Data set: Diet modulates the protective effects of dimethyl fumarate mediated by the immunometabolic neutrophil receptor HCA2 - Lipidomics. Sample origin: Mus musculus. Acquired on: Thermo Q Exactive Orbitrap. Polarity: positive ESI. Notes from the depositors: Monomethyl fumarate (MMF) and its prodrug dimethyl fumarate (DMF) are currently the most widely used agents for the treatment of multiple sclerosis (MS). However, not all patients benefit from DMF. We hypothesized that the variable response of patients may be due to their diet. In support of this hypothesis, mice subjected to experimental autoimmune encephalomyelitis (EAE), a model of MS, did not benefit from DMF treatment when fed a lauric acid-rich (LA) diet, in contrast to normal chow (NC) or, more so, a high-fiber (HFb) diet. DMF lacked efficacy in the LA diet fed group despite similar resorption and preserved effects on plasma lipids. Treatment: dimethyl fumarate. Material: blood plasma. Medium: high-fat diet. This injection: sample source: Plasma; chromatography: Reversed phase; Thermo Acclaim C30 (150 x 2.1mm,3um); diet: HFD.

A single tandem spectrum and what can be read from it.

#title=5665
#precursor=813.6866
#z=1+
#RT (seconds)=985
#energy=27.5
86.0969:4 "C5H12N+"; 91.9491:3; 104.1069:1; 184.0739:100 "C5H15NO4P+"; 302.7054:1
ID: sphingomyelin; SM 42:2;O2; C47H93N2O6P; [M+H]+.
